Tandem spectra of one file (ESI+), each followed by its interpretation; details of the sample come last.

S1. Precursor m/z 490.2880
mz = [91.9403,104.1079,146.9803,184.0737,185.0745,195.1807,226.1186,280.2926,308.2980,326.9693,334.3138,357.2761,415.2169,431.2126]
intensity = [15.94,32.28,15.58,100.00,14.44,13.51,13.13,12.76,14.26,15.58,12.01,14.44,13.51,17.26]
label = ["","C5H14NO+","","","","","","","","","","","",""]
Interpretation: Composition C22H46NNaO7P+; not identified further. Likely class: Glycerophospholipids. Another ion of the same compound would help confirm this. Observed at 5.8 min.

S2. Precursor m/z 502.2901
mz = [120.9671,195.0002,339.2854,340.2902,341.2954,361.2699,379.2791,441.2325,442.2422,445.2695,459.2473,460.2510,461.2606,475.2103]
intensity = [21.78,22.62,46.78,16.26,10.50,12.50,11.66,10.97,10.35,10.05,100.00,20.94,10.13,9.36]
label = ["","","C19H40NaO3+ (loss of C4H6NO4P)","","","C21H38NaO3+ (loss of C2H8NO4P)","C21H40NaO4+ (loss of C2H6NO3P)","","","","C21H41NaO7P+ (loss of C2H5N)","","C21H43NaO7P+ (loss of C2H3N)",""]
Interpretation: Composition C23H46NNaO7P+; not identified further. Likely class: Glycerophospholipids. Observed at 6.4 min.

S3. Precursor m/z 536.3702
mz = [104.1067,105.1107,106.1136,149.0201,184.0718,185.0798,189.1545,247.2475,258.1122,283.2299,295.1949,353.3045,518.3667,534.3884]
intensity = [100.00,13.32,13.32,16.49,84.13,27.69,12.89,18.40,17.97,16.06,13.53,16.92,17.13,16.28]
label = ["C5H14NO+","","","","C9H12O4+•","C9H13O4+","","","","C20H29N+•","","C22H41O3+ (loss of C5H14NO4P)","",""]
Interpretation: Fragments are those of a lysophosphatidylcholine. Mass fits LPC 19:1, C27H54NO7P, as [M+H]+. The chain is known only by its carbons and double bonds. Observed at 6.8 min.

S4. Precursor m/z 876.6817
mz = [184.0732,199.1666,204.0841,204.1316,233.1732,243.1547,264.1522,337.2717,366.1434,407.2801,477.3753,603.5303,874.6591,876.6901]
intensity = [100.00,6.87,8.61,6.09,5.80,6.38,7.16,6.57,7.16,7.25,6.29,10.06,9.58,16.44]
label = ["C5H15NO4P+","","","","C12H25O4+","","","C21H37O3+","","","","C39H71O4+","","precursor"]
Interpretation: ether phosphatidylcholine; PC O-44:6; C52H94NO7P; [M+H]+. Observed at 8.3 min.

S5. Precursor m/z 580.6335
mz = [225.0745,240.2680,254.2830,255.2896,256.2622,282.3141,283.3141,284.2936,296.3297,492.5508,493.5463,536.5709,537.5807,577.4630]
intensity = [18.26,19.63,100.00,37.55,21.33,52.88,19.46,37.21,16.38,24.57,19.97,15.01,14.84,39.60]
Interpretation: Unassigned. Observed at 10.2 min.

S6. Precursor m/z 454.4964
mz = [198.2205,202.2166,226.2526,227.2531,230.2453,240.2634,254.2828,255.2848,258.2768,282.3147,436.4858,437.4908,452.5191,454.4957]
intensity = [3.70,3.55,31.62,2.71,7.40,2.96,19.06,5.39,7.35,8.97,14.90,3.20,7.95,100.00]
label = ["C13H28N+","C12H28NO+","C15H32N+","","","","C17H36N+","","","C19H40N+ (loss of C11H24O)","C30H62N+ (loss of H2O)","","","precursor"]
Interpretation: Ion C30H64NO+, likely [M+H]+ of C30H63NO; structure open. Observed at 10.3 min.
Candidates for C30H63NO [M+H]+, with the chance of each: N-tetradecylhexadecan-1-amine oxide, CCCCCCCCCCCCCCCC[NH+]([O-])CCCCCCCCCCCCCC 0.27; CCCCCCCCCCCCCCCCCC[NH+]([O-])CCCCCCCCCCCC (in silico) 0.03; something else 0.70

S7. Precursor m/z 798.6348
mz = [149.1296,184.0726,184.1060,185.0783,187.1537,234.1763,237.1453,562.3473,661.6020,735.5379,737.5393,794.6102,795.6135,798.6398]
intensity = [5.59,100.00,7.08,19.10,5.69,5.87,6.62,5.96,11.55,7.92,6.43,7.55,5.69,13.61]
label = ["","C5H15NO4P+","","","","","","","","","","","","precursor"]
Interpretation: Level 3: PC O-38:3 | C46H88NO7P | [M+H]+. Observed at 10.4 min.

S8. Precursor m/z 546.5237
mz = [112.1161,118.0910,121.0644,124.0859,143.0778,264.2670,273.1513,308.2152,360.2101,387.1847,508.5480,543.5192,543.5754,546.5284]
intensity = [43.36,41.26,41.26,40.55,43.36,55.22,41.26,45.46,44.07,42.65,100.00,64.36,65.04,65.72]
label = ["","","C8H9O+","","","C18H34N+","","","","","","","","precursor"]
Interpretation: ceramide; Cer 18:1;O2/18:1; C36H69NO3; [M+H-H2O]+. Observed at 12.0 min.

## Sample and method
Organism listed for the study: Pseudomonas aeruginosa group
Acquired on: maXis
Sample metadata: material: sputum (uncultured); health: cystic fibrosis
Title: WinCF pH Experiments
Tags: cystic fibrosis
